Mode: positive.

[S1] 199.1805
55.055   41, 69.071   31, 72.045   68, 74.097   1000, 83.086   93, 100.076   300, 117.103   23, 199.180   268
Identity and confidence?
Ion C11H23N2O+, likely [M+H]+ of C11H22N2O; structure open. Observed at 11.5 min.
Annotated peaks: m/z 199.180 precursor; m/z 100.076 C5H10NO+ (loss of C6H13N); m/z 83.086 C6H11+; m/z 74.097 C4H12N+; m/z 72.045 C3H6NO+; m/z 55.055 C4H7+
Candidates for C11H22N2O [M+H]+, with the chance of each: 0.20 3-cyclohexyl-1,1-diethylurea, CCN(CC)C(=O)NC1CCCCC1; 0.80 other

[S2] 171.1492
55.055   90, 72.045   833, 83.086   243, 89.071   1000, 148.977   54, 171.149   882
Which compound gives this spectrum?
Ion C9H19N2O+, likely [M+H]+ of C9H18N2O; structure open. Observed at 11.5 min.
Annotated peaks: m/z 171.149 precursor; m/z 89.071 C3H9N2O+ (loss of C6H10); m/z 83.086 C6H11+ (loss of C3H8N2O); m/z 72.045 C3H6NO+ (loss of C6H13N); m/z 55.055 C4H7+
Candidates for C9H18N2O [M+H]+, with the chance of each: 0.28 3-Cyclohexyl-1,1-dimethylurea, CN(C)C(=O)NC1CCCCC1; 0.72 other

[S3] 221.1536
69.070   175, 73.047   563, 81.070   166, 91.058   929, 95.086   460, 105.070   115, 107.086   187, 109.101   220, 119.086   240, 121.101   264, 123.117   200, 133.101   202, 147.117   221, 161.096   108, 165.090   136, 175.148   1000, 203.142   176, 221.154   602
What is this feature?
The ion is C14H21O2+. Observed at 11.5 min.
Annotated peaks: m/z 221.154 precursor; m/z 175.148 C13H19+ (loss of CH2O2); m/z 161.096 C11H13O+ (loss of C3H8O); m/z 147.117 C11H15+ (loss of C3H6O2); m/z 133.101 C10H13+ (loss of C4H8O2); m/z 123.117 C9H15+ (loss of C5H6O2); m/z 121.101 C9H13+; m/z 119.086 C9H11+; m/z 109.101 C8H13+; m/z 107.086 C8H11+; m/z 105.070 C8H9+; m/z 95.086 C7H11+; m/z 81.070 C6H9+; m/z 69.070 C5H9+

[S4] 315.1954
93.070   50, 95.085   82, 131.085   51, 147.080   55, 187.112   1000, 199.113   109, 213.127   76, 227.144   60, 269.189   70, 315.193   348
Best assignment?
1,4a-dimethyl-9-oxo-7-propan-2-yl-3,4,10,10a-tetrahydro-2H-phenanthrene-1-carboxylic acid, C20H26O3, [M+H]+, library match (level 2). SMILES C1CCC2(C)c3ccc(C(C)C)cc3C(=O)CC2C1(C)C(=O)O. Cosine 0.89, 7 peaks. Observed at 11.6 min.
Annotated peaks: m/z 315.193 precursor; m/z 227.144 C16H19O+ (loss of C4H8O2); m/z 213.127 C15H17O+; m/z 199.113 C14H15O+; m/z 187.112 C13H15O+; m/z 147.080 C10H11O+

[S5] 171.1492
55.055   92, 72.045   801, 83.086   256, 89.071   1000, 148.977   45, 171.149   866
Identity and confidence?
Ion C9H19N2O+, likely [M+H]+ of C9H18N2O; structure open. Observed at 11.6 min.
Annotated peaks: m/z 171.149 precursor; m/z 89.071 C3H9N2O+ (loss of C6H10); m/z 83.086 C6H11+ (loss of C3H8N2O); m/z 72.045 C3H6NO+ (loss of C6H13N); m/z 55.055 C4H7+
Candidates for C9H18N2O [M+H]+, with the chance of each: 0.28 3-Cyclohexyl-1,1-dimethylurea, CN(C)C(=O)NC1CCCCC1; 0.72 other

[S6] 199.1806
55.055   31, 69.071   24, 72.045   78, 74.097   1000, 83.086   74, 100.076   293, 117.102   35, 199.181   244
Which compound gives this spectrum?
Ion C11H23N2O+, likely [M+H]+ of C11H22N2O; structure open. Observed at 11.6 min.
Annotated peaks: m/z 199.181 precursor; m/z 100.076 C5H10NO+ (loss of C6H13N); m/z 83.086 C6H11+; m/z 74.097 C4H12N+; m/z 72.045 C3H6NO+
Candidates for C11H22N2O [M+H]+, with the chance of each: 0.20 3-cyclohexyl-1,1-diethylurea, CCN(CC)C(=O)NC1CCCCC1; 0.80 other

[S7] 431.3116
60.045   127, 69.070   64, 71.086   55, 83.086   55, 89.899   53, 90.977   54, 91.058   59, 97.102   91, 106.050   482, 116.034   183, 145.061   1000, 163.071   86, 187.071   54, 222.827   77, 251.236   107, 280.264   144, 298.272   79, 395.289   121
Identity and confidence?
Ion C22H43N2O6+, likely [M+H]+ of C22H42N2O6; structure open. Observed at 11.6 min.
Annotated peaks: m/z 280.264 C18H34NO+; m/z 187.071 C7H11N2O4+; m/z 163.071 C5H11N2O4+; m/z 145.061 C5H9N2O3+; m/z 116.034 C4H6NO3+; m/z 106.050 C3H8NO3+; m/z 97.102 C7H13+; m/z 83.086 C6H11+; m/z 71.086 C5H11+; m/z 69.070 C5H9+; m/z 60.045 C2H6NO+
Candidates for C22H42N2O6 [M+H]+, with the chance of each: 0.30 N-3-hydroxy-13-methyl-hexadecanoyl glycyl-serine, CC(C)CCCCCCCCCCCC(O)CC(=O)NCC(=O)NC(CO)C(=O)O; 0.07 CCCC(C)CCCCCCCCCC(O)CC(=O)NCC(=O)NC(CO)C(=O)O; 0.05 CCCCCCCCCCCCCCC(O)CC(=O)NCC(=O)NC(CO)C(=O)O (in silico); 0.58 other

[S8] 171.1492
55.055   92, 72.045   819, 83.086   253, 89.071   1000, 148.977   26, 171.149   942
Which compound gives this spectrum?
Ion C9H19N2O+, likely [M+H]+ of C9H18N2O; structure open. Observed at 11.7 min.
Annotated peaks: m/z 171.149 precursor; m/z 89.071 C3H9N2O+ (loss of C6H10); m/z 83.086 C6H11+ (loss of C3H8N2O); m/z 72.045 C3H6NO+ (loss of C6H13N); m/z 55.055 C4H7+
Candidates for C9H18N2O [M+H]+, with the chance of each: 0.28 3-Cyclohexyl-1,1-dimethylurea, CN(C)C(=O)NC1CCCCC1; 0.72 other

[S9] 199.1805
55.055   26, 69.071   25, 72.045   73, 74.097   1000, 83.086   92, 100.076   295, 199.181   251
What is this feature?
Ion C11H23N2O+, likely [M+H]+ of C11H22N2O; structure open. Observed at 11.7 min.
Annotated peaks: m/z 199.181 precursor; m/z 100.076 C5H10NO+ (loss of C6H13N); m/z 83.086 C6H11+; m/z 74.097 C4H12N+; m/z 72.045 C3H6NO+
Candidates for C11H22N2O [M+H]+, with the chance of each: 0.20 3-cyclohexyl-1,1-diethylurea, CCN(CC)C(=O)NC1CCCCC1; 0.80 other

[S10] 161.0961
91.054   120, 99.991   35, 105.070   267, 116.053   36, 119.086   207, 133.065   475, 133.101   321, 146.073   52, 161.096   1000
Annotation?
The ion is C11H13O+. Observed at 11.7 min.
Annotated peaks: m/z 161.096 precursor; m/z 146.073 C10H10O+•; m/z 133.101 C10H13+ (loss of CO); m/z 133.065 C9H9O+ (loss of C2H4); m/z 119.086 C9H11+ (loss of C2H2O); m/z 105.070 C8H9+ (loss of C3H4O); m/z 91.054 C7H7+ (loss of C4H6O)

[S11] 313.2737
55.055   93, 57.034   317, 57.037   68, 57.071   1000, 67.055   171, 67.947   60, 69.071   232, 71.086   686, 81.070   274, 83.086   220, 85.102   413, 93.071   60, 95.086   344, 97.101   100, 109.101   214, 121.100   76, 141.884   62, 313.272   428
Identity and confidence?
The ion is C19H37O3+. Observed at 11.7 min.
Annotated peaks: m/z 313.272 precursor; m/z 109.101 C8H13+; m/z 97.101 C7H13+; m/z 95.086 C7H11+; m/z 93.071 C7H9+; m/z 85.102 C6H13+; m/z 83.086 C6H11+; m/z 81.070 C6H9+; m/z 71.086 C5H11+; m/z 69.071 C5H9+; m/z 67.055 C5H7+; m/z 57.071 C4H9+; m/z 57.034 C3H5O+; m/z 55.055 C4H7+

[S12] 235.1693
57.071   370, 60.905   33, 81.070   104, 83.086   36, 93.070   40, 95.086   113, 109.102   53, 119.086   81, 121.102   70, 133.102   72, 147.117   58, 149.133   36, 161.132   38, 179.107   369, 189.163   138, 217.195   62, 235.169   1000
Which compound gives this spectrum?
Ion C15H23O2+, likely [M+H]+ of C15H22O2; structure open. Observed at 11.8 min.
Annotated peaks: m/z 235.169 precursor; m/z 189.163 C14H21+ (loss of CH2O2); m/z 179.107 C11H15O2+ (loss of C4H8); m/z 161.132 C12H17+ (loss of C3H6O2); m/z 149.133 C11H17+ (loss of C4H6O2); m/z 147.117 C11H15+ (loss of C4H8O2); m/z 133.102 C10H13+; m/z 121.102 C9H13+; m/z 119.086 C9H11+; m/z 109.102 C8H13+; m/z 95.086 C7H11+; m/z 93.070 C7H9+; m/z 83.086 C6H11+; m/z 81.070 C6H9+; m/z 57.071 C4H9+
Candidates for C15H22O2 [M+H]+, with the chance of each: 0.07 3,5-Ditert-butyl-4-hydroxybenzaldehyde, CC(C)(C)c1cc(C=O)cc(C(C)(C)C)c1O; 0.07 3,5-Di-tert-butylsalicylaldehyde, CC(C)(C)c1cc(C=O)c(O)c(C(C)(C)C)c1; 0.04 3,5-Di-tert-butylbenzoic acid, CC(C)(C)c1cc(C(=O)O)cc(C(C)(C)C)c1; 0.82 other

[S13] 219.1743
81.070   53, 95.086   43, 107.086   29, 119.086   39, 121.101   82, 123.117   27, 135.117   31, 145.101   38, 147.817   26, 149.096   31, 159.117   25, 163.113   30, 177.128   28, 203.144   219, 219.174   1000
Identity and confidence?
The ion is C15H23O+. Observed at 11.8 min.
Annotated peaks: m/z 219.174 precursor; m/z 203.144 C14H19O+ (loss of CH4); m/z 177.128 C12H17O+ (loss of C3H6); m/z 163.113 C11H15O+ (loss of C4H8); m/z 159.117 C12H15+ (loss of C3H8O); m/z 149.096 C10H13O+ (loss of C5H10); m/z 145.101 C11H13+ (loss of C4H10O); m/z 135.117 C10H15+ (loss of C5H8O); m/z 123.117 C9H15+ (loss of C6H8O); m/z 121.101 C9H13+ (loss of C6H10O); m/z 119.086 C9H11+; m/z 107.086 C8H11+; m/z 95.086 C7H11+; m/z 81.070 C6H9+

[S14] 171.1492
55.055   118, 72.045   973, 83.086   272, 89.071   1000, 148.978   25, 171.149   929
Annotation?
Ion C9H19N2O+, likely [M+H]+ of C9H18N2O; structure open. Observed at 11.8 min.
Annotated peaks: m/z 171.149 precursor; m/z 89.071 C3H9N2O+ (loss of C6H10); m/z 83.086 C6H11+ (loss of C3H8N2O); m/z 72.045 C3H6NO+ (loss of C6H13N); m/z 55.055 C4H7+
Candidates for C9H18N2O [M+H]+, with the chance of each: 0.28 3-Cyclohexyl-1,1-dimethylurea, CN(C)C(=O)NC1CCCCC1; 0.72 other

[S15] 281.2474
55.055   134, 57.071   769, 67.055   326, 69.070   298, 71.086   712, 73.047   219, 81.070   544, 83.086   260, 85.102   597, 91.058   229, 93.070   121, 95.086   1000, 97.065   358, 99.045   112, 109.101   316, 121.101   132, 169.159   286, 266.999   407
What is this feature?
The ion is C18H33O2+. Observed at 11.8 min.
Annotated peaks: m/z 169.159 C11H21O+; m/z 121.101 C9H13+; m/z 109.101 C8H13+; m/z 99.045 C5H7O2+; m/z 97.065 C6H9O+; m/z 95.086 C7H11+; m/z 93.070 C7H9+; m/z 85.102 C6H13+; m/z 83.086 C6H11+; m/z 81.070 C6H9+; m/z 71.086 C5H11+; m/z 69.070 C5H9+; m/z 67.055 C5H7+; m/z 57.071 C4H9+; m/z 55.055 C4H7+

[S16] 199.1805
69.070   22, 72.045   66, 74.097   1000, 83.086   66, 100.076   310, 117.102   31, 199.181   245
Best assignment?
Ion C11H23N2O+, likely [M+H]+ of C11H22N2O; structure open. Observed at 11.8 min.
Annotated peaks: m/z 199.181 precursor; m/z 100.076 C5H10NO+ (loss of C6H13N); m/z 83.086 C6H11+; m/z 74.097 C4H12N+; m/z 72.045 C3H6NO+
Candidates for C11H22N2O [M+H]+, with the chance of each: 0.20 3-cyclohexyl-1,1-diethylurea, CCN(CC)C(=O)NC1CCCCC1; 0.80 other

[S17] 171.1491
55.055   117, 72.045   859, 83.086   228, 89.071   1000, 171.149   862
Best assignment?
Ion C9H19N2O+, likely [M+H]+ of C9H18N2O; structure open. Observed at 11.9 min.
Annotated peaks: m/z 171.149 precursor; m/z 89.071 C3H9N2O+ (loss of C6H10); m/z 83.086 C6H11+ (loss of C3H8N2O); m/z 72.045 C3H6NO+ (loss of C6H13N); m/z 55.055 C4H7+
Candidates for C9H18N2O [M+H]+, with the chance of each: 0.28 3-Cyclohexyl-1,1-dimethylurea, CN(C)C(=O)NC1CCCCC1; 0.72 other

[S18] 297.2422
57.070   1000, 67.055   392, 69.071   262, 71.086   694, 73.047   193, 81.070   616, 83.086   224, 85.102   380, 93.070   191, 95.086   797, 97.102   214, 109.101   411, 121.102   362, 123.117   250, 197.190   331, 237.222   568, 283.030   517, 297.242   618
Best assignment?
The ion is C18H33O3+. Observed at 11.9 min.
Annotated peaks: m/z 297.242 precursor; m/z 237.222 C16H29O+ (loss of C2H4O2); m/z 197.190 C13H25O+; m/z 123.117 C9H15+; m/z 121.102 C9H13+; m/z 109.101 C8H13+; m/z 97.102 C7H13+; m/z 95.086 C7H11+; m/z 93.070 C7H9+; m/z 85.102 C6H13+; m/z 83.086 C6H11+; m/z 81.070 C6H9+; m/z 71.086 C5H11+; m/z 69.071 C5H9+; m/z 67.055 C5H7+; m/z 57.070 C4H9+

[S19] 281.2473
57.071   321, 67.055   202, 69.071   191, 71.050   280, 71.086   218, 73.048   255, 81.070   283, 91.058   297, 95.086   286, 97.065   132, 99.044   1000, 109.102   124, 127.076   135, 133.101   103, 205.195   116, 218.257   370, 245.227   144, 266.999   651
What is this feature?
The ion is C18H33O2+. Observed at 11.9 min.
Annotated peaks: m/z 245.227 C18H29+ (loss of 2 H2O); m/z 205.195 C15H25+ (loss of C3H8O2); m/z 133.101 C10H13+; m/z 127.076 C7H11O2+; m/z 109.102 C8H13+; m/z 99.044 C5H7O2+; m/z 97.065 C6H9O+; m/z 95.086 C7H11+; m/z 81.070 C6H9+; m/z 71.086 C5H11+; m/z 71.050 C4H7O+; m/z 69.071 C5H9+; m/z 67.055 C5H7+; m/z 57.071 C4H9+

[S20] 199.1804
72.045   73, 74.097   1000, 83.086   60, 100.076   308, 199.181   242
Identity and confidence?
Ion C11H23N2O+, likely [M+H]+ of C11H22N2O; structure open. Class: Organic carbonic acids and derivatives. Observed at 11.9 min.
Annotated peaks: m/z 199.181 precursor; m/z 100.076 C5H10NO+ (loss of C6H13N); m/z 83.086 C6H11+; m/z 74.097 C4H12N+; m/z 72.045 C3H6NO+
Candidates for C11H22N2O [M+H]+, with the chance of each: 0.20 3-cyclohexyl-1,1-diethylurea, CCN(CC)C(=O)NC1CCCCC1; 0.80 other

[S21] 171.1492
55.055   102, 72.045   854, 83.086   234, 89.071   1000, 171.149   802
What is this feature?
Ion C9H19N2O+, likely [M+H]+ of C9H18N2O; structure open. Observed at 12.0 min.
Annotated peaks: m/z 171.149 precursor; m/z 89.071 C3H9N2O+ (loss of C6H10); m/z 83.086 C6H11+ (loss of C3H8N2O); m/z 72.045 C3H6NO+ (loss of C6H13N); m/z 55.055 C4H7+
Candidates for C9H18N2O [M+H]+, with the chance of each: 0.28 3-Cyclohexyl-1,1-dimethylurea, CN(C)C(=O)NC1CCCCC1; 0.72 other

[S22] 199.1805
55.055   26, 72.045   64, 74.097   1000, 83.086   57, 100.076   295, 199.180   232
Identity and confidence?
Ion C11H23N2O+, likely [M+H]+ of C11H22N2O; structure open. Observed at 12.0 min.
Annotated peaks: m/z 199.180 precursor; m/z 100.076 C5H10NO+ (loss of C6H13N); m/z 83.086 C6H11+; m/z 74.097 C4H12N+; m/z 72.045 C3H6NO+
Candidates for C11H22N2O [M+H]+, with the chance of each: 0.20 3-cyclohexyl-1,1-diethylurea, CCN(CC)C(=O)NC1CCCCC1; 0.80 other

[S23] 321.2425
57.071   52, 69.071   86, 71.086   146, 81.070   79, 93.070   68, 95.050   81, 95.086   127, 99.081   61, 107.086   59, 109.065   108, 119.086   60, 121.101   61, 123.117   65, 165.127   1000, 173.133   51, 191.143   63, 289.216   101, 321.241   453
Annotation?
The ion is C20H33O3+. Observed at 12.0 min.
Annotated peaks: m/z 321.241 precursor; m/z 191.143 C13H19O+; m/z 173.133 C13H17+; m/z 165.127 C11H17O+; m/z 123.117 C9H15+; m/z 121.101 C9H13+; m/z 119.086 C9H11+; m/z 109.065 C7H9O+; m/z 107.086 C8H11+; m/z 99.081 C6H11O+; m/z 95.086 C7H11+; m/z 95.050 C6H7O+; m/z 93.070 C7H9+; m/z 81.070 C6H9+; m/z 71.086 C5H11+; m/z 69.071 C5H9+; m/z 57.071 C4H9+

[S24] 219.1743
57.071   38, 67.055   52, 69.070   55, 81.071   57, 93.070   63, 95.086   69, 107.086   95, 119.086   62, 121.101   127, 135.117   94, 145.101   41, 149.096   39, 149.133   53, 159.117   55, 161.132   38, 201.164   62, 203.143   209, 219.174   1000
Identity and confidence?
The ion is C15H23O+. Class: Prenol lipids. Observed at 12.1 min.
Annotated peaks: m/z 219.174 precursor; m/z 203.143 C14H19O+ (loss of CH4); m/z 201.164 C15H21+ (loss of H2O); m/z 159.117 C12H15+ (loss of C3H8O); m/z 149.133 C11H17+ (loss of C4H6O); m/z 149.096 C10H13O+ (loss of C5H10); m/z 145.101 C11H13+ (loss of C4H10O); m/z 135.117 C10H15+ (loss of C5H8O); m/z 121.101 C9H13+ (loss of C6H10O); m/z 119.086 C9H11+; m/z 107.086 C8H11+; m/z 95.086 C7H11+; m/z 93.070 C7H9+; m/z 81.071 C6H9+; m/z 69.070 C5H9+; m/z 67.055 C5H7+; m/z 57.071 C4H9+

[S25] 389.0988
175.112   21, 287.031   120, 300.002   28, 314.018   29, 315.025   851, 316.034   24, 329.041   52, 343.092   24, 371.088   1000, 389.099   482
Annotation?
No confident match or formula. Observed at 12.1 min.

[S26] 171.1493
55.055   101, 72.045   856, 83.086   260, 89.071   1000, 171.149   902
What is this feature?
Ion C9H19N2O+, likely [M+H]+ of C9H18N2O; structure open. Observed at 12.1 min.
Annotated peaks: m/z 171.149 precursor; m/z 89.071 C3H9N2O+ (loss of C6H10); m/z 83.086 C6H11+ (loss of C3H8N2O); m/z 72.045 C3H6NO+ (loss of C6H13N); m/z 55.055 C4H7+
Candidates for C9H18N2O [M+H]+, with the chance of each: 0.28 3-Cyclohexyl-1,1-dimethylurea, CN(C)C(=O)NC1CCCCC1; 0.72 other

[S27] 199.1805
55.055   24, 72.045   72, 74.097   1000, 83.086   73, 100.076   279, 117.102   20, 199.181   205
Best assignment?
Ion C11H23N2O+, likely [M+H]+ of C11H22N2O; structure open. Observed at 12.1 min.
Annotated peaks: m/z 199.181 precursor; m/z 100.076 C5H10NO+ (loss of C6H13N); m/z 83.086 C6H11+; m/z 74.097 C4H12N+; m/z 72.045 C3H6NO+
Candidates for C11H22N2O [M+H]+, with the chance of each: 0.20 3-cyclohexyl-1,1-diethylurea, CCN(CC)C(=O)NC1CCCCC1; 0.80 other

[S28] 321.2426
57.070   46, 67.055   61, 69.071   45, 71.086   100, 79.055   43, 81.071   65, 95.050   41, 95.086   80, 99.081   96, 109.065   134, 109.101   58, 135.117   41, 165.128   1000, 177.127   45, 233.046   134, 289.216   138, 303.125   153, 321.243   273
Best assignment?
The ion is C20H33O3+. Observed at 12.1 min.
Annotated peaks: m/z 321.243 precursor; m/z 289.216 C19H29O2+ (loss of CH4O); m/z 177.127 C12H17O+; m/z 165.128 C11H17O+; m/z 135.117 C10H15+; m/z 109.101 C8H13+; m/z 109.065 C7H9O+; m/z 99.081 C6H11O+; m/z 95.086 C7H11+; m/z 95.050 C6H7O+; m/z 81.071 C6H9+; m/z 79.055 C6H7+; m/z 71.086 C5H11+; m/z 69.071 C5H9+; m/z 67.055 C5H7+; m/z 57.070 C4H9+
Candidates, with the chance of each: 0.27 methyl (E)-9-(3-methyl-5-pentylfuran-2-yl)non-8-enoate, CCCCCc1cc(C)c(C=CCCCCCCC(=O)OC)o1 as [M+H]+; 0.06 methyl 9-hydroxy-9-(3-methyl-5-pentylfuran-2-yl)nonanoate, CCCCCc1cc(C)c(C(O)CCCCCCCC(=O)OC)o1 as [M+H-H2O]+; 0.67 other

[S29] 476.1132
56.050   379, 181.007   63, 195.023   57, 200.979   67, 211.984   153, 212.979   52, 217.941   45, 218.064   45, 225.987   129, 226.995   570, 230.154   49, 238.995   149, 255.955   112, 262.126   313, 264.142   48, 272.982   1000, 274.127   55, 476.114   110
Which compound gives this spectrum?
Unknown. Observed at 12.1 min.

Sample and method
Organism: Stanieria cyanosphaera SAG 33.87
Acquired on: Q Exactive HF
Preparation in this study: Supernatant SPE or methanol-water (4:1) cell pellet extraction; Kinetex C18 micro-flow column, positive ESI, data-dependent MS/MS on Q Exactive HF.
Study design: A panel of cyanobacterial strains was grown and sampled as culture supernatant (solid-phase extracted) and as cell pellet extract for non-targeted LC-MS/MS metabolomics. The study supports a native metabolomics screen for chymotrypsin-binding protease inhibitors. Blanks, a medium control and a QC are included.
Sample metadata: method: C18 reverse phase, positive ESI, Q Exactive HF; extract: solid-phase extraction of supernatant; material: culture supernatant (SPE)
Dataset: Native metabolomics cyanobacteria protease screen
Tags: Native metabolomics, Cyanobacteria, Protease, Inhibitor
